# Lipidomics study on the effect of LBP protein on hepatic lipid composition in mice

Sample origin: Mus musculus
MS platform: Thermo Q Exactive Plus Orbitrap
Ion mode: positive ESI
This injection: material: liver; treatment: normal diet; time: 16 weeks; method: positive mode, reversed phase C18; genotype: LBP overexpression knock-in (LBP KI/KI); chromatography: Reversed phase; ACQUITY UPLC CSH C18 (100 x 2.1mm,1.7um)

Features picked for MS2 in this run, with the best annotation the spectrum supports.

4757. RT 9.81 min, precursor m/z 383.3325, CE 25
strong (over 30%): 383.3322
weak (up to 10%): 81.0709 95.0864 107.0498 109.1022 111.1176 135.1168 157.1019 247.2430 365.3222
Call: Ion formula C27H43O+; adduct and structure open.
Annotated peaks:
  81.0709 = C6H9+
  95.0864 = C7H11+
  107.0498 = C7H7O+
  109.1022 = C8H13+
  111.1176 = C8H15+
  157.1019 = C12H13+
  365.3222 = C27H41+ loss of H2O
  383.3322 = C27H43O+ precursor

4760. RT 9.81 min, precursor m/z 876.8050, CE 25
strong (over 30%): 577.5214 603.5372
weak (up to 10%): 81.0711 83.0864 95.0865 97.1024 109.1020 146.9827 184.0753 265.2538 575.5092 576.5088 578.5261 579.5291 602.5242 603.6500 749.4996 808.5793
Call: triacylglycerol; TG 52:2; C55H102O6; [M+NH4]+.
Annotated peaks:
  95.0865 = C7H11+

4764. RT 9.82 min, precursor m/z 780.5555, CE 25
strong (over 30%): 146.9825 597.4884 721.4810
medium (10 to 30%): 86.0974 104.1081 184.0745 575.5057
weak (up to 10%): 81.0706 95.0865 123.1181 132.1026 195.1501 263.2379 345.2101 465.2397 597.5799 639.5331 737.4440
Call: Ion formula C42H80NNaO8P+; adduct and structure open.
Annotated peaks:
  86.0974 = C5H12N+
  104.1081 = C5H14NO+
  132.1026 = C6H14NO2+
  146.9825 = C2H5NaO4P+
  575.5057 = C35H68NaO4+

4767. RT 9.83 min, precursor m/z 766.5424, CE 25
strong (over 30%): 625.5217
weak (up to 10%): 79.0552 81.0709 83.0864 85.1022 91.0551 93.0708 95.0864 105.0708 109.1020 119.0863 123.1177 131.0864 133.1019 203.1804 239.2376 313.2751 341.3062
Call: PE 38:5, C43H76NO8P, [M+H]+; phosphatidylethanolamine by its class-specific fragments. Only the total of carbons and double bonds is known.
Annotated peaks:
  81.0709 = C6H9+
  91.0551 = C7H7+
  95.0864 = C7H11+

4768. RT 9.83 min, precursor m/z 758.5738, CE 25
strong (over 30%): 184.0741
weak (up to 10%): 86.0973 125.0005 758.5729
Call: [M+H]+ of PC 34:2, C42H80NO8P.
Annotated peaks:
  184.0741 = C5H15NO4P+
  758.5729 = C42H81NO8P+ precursor

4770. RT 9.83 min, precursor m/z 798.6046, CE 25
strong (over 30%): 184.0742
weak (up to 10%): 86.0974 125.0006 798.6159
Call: Tentative composition C45H85NO8P+.
Annotated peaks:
  86.0974 = C5H12N+
  184.0742 = C5H15NO4P+
  798.6159 = C45H85NO8P+ precursor

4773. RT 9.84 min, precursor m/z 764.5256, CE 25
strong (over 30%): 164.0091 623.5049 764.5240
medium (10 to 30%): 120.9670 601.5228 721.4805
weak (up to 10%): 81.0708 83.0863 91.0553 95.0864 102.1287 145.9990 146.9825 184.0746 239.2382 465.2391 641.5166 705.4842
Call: Likely formula C41H76NO8P ([M+Na]+, ion C41H76NNaO8P+).
Annotated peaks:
  102.1287 = C6H16N+
  164.0091 = C2H8NNaO4P+
  623.5049 = C39H68NaO4+
  764.5240 = C41H76NNaO8P+ precursor

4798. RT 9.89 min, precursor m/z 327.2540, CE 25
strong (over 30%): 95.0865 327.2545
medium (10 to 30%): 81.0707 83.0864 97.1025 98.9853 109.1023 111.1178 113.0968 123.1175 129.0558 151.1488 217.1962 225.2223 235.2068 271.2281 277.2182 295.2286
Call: Ion formula C19H35O4+; adduct and structure open.
Annotated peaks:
  81.0707 = C6H9+
  83.0864 = C6H11+
  95.0865 = C7H11+
  97.1025 = C7H13+
  109.1023 = C8H13+
  111.1178 = C8H15+
  113.0968 = C7H13O+
  123.1175 = C9H15+
  129.0558 = C6H9O3+
  151.1488 = C11H19+
  217.1962 = C16H25+
  225.2223 = C15H29O+
  235.2068 = C16H27O+ loss of C3H8O3
  271.2281 = C16H31O3+ loss of C3H4O
  277.2182 = C18H29O2+ loss of CH6O2
  295.2286 = C18H31O3+ loss of CH4O
  327.2545 = C19H35O4+ precursor

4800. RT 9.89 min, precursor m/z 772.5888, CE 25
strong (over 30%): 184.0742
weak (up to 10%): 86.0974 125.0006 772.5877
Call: Likely formula C43H82NO8P ([M+H]+, ion C43H83NO8P+).
Annotated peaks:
  184.0742 = C5H15NO4P+
  772.5877 = C43H83NO8P+ precursor

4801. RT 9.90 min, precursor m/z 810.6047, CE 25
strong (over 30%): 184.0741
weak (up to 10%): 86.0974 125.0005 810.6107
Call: Likely formula C46H84NO8P ([M+H]+, ion C46H85NO8P+). Likely class: Glycerophospholipids.
Annotated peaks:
  86.0974 = C5H12N+
  184.0741 = C5H15NO4P+
  810.6107 = C46H85NO8P+ precursor

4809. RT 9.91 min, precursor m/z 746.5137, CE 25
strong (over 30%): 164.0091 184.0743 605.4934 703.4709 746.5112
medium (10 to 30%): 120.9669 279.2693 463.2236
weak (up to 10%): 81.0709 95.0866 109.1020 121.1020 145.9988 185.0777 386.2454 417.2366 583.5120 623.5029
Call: Not annotated.

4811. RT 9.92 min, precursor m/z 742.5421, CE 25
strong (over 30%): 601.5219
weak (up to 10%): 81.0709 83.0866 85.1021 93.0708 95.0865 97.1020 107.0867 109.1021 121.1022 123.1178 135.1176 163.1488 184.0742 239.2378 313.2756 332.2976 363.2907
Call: Level 3: PE 36:3 | C41H76NO8P | [M+H]+. Sum composition; the individual chains are not resolved.
Annotated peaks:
  81.0709 = C6H9+
  95.0865 = C7H11+

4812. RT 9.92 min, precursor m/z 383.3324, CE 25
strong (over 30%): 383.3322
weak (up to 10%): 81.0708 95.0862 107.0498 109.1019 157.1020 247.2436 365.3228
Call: Ion formula C27H43O+; adduct and structure open.
Annotated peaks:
  81.0708 = C6H9+
  95.0862 = C7H11+
  107.0498 = C7H7O+
  109.1019 = C8H13+
  157.1020 = C12H13+
  247.2436 = C18H31+
  365.3228 = C27H41+ loss of H2O
  383.3322 = C27H43O+ precursor

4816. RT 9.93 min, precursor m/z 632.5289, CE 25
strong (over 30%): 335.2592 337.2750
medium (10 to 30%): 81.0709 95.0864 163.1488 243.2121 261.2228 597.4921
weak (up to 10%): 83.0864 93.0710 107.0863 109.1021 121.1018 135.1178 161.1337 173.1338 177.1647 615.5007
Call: Fragments are those of a diacylglycerol. Mass fits DG 18:2_18:3, C39H66O5, as [M+NH4]+. Chain lengths come from the fragments; sn-positions and double-bond positions are open.
Annotated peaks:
  81.0709 = C6H9+
  83.0864 = C6H11+
  93.0710 = C7H9+
  95.0864 = C7H11+
  107.0863 = C8H11+
  109.1021 = C8H13+
  121.1018 = C9H13+
  135.1178 = C10H15+
  161.1337 = C12H17+
  163.1488 = C12H19+
  173.1338 = C13H17+
  177.1647 = C13H21+
  243.2121 = C18H27+
  261.2228 = C18H29O+
  597.4921 = C39H65O4+ loss of H2O + NH3

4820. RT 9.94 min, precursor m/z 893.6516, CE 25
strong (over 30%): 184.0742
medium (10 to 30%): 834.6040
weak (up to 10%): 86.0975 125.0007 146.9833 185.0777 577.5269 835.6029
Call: Unassigned.

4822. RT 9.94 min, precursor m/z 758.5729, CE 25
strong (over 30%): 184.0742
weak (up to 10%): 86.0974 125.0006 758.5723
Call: [M+H]+ of PC 34:2, C42H80NO8P.
Annotated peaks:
  184.0742 = C5H15NO4P+
  758.5723 = C42H81NO8P+ precursor

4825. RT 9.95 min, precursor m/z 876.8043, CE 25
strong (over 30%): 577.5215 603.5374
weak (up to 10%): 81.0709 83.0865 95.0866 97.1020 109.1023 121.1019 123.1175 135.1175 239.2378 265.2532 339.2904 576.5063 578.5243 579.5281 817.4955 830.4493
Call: [M+NH4]+ of TG 52:2, C55H102O6 (rule-based lipid annotation).
Annotated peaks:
  81.0709 = C6H9+
  83.0865 = C6H11+
  95.0866 = C7H11+
  109.1023 = C8H13+

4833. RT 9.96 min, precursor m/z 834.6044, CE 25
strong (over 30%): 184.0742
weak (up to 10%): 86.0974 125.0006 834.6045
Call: Likely formula C48H84NO8P ([M+H]+, ion C48H85NO8P+).
Annotated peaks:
  86.0974 = C5H12N+
  184.0742 = C5H15NO4P+
  834.6045 = C48H85NO8P+ precursor

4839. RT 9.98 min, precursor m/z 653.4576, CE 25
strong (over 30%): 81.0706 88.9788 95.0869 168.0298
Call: Tentative composition C39H66KO5+.
Annotated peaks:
  81.0706 = C6H9+
  88.9788 = C4H2K+
  95.0869 = C7H11+

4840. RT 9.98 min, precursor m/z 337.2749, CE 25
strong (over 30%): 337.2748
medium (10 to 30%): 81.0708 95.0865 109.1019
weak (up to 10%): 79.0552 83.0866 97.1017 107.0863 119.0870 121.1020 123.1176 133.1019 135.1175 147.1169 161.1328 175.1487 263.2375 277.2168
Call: Ion formula C21H37O3+; adduct and structure open. Possibly formed in the source.
Annotated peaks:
  79.0552 = C6H7+
  81.0708 = C6H9+
  83.0866 = C6H11+
  95.0865 = C7H11+
  97.1017 = C7H13+
  107.0863 = C8H11+
  109.1019 = C8H13+
  119.0870 = C9H11+
  121.1020 = C9H13+
  123.1176 = C9H15+
  133.1019 = C10H13+
  135.1175 = C10H15+
  175.1487 = C13H19+
  337.2748 = C21H37O3+ precursor

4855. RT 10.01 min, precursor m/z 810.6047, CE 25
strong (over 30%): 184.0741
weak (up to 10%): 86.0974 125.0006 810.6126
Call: Likely formula C46H84NO8P ([M+H]+, ion C46H85NO8P+).
Annotated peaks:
  86.0974 = C5H12N+
  184.0741 = C5H15NO4P+
  810.6126 = C46H85NO8P+ precursor

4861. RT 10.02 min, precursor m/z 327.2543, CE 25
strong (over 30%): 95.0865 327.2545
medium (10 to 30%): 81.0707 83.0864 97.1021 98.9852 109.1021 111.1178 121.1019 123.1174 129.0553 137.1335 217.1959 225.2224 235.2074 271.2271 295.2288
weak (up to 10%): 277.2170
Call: Ion formula C19H35O4+; adduct and structure open.
Annotated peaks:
  81.0707 = C6H9+
  83.0864 = C6H11+
  95.0865 = C7H11+
  97.1021 = C7H13+
  109.1021 = C8H13+
  111.1178 = C8H15+
  121.1019 = C9H13+
  123.1174 = C9H15+
  129.0553 = C6H9O3+
  137.1335 = C10H17+
  225.2224 = C15H29O+
  235.2074 = C16H27O+ loss of C3H8O3
  295.2288 = C18H31O3+ loss of CH4O
  327.2545 = C19H35O4+ precursor

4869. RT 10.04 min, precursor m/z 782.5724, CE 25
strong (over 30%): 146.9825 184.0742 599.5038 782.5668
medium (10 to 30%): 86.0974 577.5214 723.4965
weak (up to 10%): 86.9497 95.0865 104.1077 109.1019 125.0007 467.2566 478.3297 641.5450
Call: Ion formula C42H82NNaO8P+; adduct and structure open.
Annotated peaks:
  86.0974 = C5H12N+
  146.9825 = C2H5NaO4P+
  577.5214 = C35H70NaO4+
  782.5668 = C42H82NNaO8P+ precursor

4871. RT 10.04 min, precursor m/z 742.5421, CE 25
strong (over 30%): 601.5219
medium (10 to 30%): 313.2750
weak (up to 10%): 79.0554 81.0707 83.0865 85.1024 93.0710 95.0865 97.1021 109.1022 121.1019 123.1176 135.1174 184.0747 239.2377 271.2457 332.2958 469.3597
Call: Level 3: PE 36:3 | C41H76NO8P | [M+H]+. Only the total of carbons and double bonds is known.
Annotated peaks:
  81.0707 = C6H9+
  109.1022 = C8H13+

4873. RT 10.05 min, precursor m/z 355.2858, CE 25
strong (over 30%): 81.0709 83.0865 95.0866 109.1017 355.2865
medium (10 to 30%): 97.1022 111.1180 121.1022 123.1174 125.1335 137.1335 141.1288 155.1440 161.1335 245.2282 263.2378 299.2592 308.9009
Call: Ion formula C21H39O4+; adduct and structure open.
Annotated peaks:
  81.0709 = C6H9+
  83.0865 = C6H11+
  95.0866 = C7H11+
  97.1022 = C7H13+
  109.1017 = C8H13+
  111.1180 = C8H15+
  121.1022 = C9H13+
  123.1174 = C9H15+
  125.1335 = C9H17+
  137.1335 = C10H17+
  141.1288 = C9H17O+
  155.1440 = C10H19O+
  161.1335 = C12H17+
  245.2282 = C18H29+
  355.2865 = C21H39O4+ precursor

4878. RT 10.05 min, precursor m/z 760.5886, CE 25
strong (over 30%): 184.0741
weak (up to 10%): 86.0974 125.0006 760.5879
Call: Likely formula C42H82NO8P ([M+H]+, ion C42H83NO8P+).
Annotated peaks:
  184.0741 = C5H15NO4P+
  760.5879 = C42H83NO8P+ precursor

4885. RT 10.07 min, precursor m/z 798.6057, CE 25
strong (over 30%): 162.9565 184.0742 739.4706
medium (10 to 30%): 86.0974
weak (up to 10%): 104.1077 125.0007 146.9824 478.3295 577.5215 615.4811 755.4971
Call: Ion formula C45H85NO8P+; adduct and structure open.
Annotated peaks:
  86.0974 = C5H12N+
  184.0742 = C5H15NO4P+

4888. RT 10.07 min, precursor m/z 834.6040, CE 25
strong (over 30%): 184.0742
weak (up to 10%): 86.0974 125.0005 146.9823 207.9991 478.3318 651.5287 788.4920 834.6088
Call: Level 3: PC 40:6 | C48H84NO8P | [M+H]+.
Annotated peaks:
  86.0974 = C5H12N+
  184.0742 = C5H15NO4P+
  478.3318 = C24H49NO6P+
  834.6088 = C48H85NO8P+ precursor

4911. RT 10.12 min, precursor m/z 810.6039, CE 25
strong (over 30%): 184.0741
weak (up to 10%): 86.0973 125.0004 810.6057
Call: Likely formula C46H84NO8P ([M+H]+, ion C46H85NO8P+).
Annotated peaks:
  86.0973 = C5H12N+
  184.0741 = C5H15NO4P+
  810.6057 = C46H85NO8P+ precursor
